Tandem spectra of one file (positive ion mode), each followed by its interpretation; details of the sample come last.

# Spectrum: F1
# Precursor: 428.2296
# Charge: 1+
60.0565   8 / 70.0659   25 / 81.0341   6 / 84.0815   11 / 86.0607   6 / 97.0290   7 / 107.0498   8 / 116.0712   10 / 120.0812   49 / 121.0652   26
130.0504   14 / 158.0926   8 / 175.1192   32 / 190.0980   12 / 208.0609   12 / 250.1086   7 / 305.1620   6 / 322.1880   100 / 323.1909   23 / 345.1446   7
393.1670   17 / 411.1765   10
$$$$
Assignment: Ion C22H30N5O4+, likely [M+H]+ of C22H29N5O4; structure open. Likely class: Carboxylic acids and derivatives. It comes off at 122 s.
Candidates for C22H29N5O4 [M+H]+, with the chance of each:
- NC(N)=NCCCC(NC(=O)C(Cc1ccccc1)NCc1ccccc1O)C(=O)O (in silico) (12%)
- something else (88%)

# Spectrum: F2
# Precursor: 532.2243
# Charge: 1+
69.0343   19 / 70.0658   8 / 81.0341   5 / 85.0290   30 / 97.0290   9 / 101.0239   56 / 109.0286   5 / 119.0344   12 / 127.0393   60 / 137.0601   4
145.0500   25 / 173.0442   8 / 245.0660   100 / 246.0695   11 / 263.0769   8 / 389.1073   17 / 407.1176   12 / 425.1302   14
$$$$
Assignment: Ion C20H38NO15+, likely [M+NH4]+ of C20H34O15; structure open. It comes off at 122 s.

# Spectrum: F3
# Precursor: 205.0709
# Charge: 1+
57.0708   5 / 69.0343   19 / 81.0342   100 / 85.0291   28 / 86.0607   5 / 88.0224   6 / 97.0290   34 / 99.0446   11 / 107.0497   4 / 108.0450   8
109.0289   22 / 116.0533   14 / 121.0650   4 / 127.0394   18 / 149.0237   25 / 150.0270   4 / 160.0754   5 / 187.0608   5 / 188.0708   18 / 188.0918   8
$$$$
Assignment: Composition C8H13O6+; not identified further. It comes off at 123 s.

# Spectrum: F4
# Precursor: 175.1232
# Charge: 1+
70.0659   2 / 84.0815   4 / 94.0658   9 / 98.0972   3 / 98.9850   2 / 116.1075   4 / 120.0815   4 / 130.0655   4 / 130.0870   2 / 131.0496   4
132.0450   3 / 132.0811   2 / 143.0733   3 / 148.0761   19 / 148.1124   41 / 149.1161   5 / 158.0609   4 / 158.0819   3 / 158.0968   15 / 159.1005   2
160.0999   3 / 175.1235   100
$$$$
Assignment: Composition C11H15N2+; not identified further. Possibly formed in the source. It comes off at 123 s.

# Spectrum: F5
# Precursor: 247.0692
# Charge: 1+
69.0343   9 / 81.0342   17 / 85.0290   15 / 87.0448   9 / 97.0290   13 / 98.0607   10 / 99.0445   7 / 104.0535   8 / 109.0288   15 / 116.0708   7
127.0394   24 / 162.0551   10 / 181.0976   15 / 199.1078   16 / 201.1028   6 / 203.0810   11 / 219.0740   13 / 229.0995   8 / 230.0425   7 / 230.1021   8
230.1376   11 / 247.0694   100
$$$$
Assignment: Composition C10H12N2NaO4+; not identified further. Another ion of the same compound would help confirm this. It comes off at 124 s.

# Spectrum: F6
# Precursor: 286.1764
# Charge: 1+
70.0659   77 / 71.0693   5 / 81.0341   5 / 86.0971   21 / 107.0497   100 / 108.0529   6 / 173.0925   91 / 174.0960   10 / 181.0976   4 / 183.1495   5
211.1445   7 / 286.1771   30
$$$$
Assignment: Peaks explained: 211.1445 C11H19N2O2+, 183.1495 C10H19N2O+, 173.0925 C7H13N2O3+, 107.0497 C7H7O+, 86.0971 C5H12N+, 70.0659 C4H8N+. Ion C13H24N3O4+, likely [M+H]+ of C13H23N3O4; structure open. It comes off at 124 s.
Candidates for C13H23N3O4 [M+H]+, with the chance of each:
- Leu-Pro-Gly, CC(C)CC(N)C(=O)N1CCCC1C(=O)NCC(=O)O (15%)
- Ile-Pro-Gly, CCC(C)C(N)C(=O)N1CCCC1C(=O)NCC(=O)O (5%)
- something else (80%)

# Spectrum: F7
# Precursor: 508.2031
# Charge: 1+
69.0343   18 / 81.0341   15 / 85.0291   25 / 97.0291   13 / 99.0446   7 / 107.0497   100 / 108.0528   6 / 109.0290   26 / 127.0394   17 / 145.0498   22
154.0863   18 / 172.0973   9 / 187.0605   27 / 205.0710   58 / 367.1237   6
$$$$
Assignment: Ion C21H34NO13+, likely [M+NH4]+ of C21H30O13; structure open. It comes off at 125 s.

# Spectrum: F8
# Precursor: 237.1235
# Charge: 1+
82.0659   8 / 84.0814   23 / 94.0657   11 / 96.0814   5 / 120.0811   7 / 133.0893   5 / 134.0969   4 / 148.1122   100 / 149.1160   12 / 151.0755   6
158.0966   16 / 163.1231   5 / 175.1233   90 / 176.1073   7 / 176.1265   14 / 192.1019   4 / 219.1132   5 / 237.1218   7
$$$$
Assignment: Composition C12H17N2O3+; not identified further. It comes off at 126 s.
Candidates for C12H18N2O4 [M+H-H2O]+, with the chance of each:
- pyrraline, NC(CCCCn1c(C=O)ccc1CO)C(=O)O (25%)
- something else (75%)

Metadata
Species: Cyrtopodium glutiniferum
Acquired on: Q Exactive Plus
Study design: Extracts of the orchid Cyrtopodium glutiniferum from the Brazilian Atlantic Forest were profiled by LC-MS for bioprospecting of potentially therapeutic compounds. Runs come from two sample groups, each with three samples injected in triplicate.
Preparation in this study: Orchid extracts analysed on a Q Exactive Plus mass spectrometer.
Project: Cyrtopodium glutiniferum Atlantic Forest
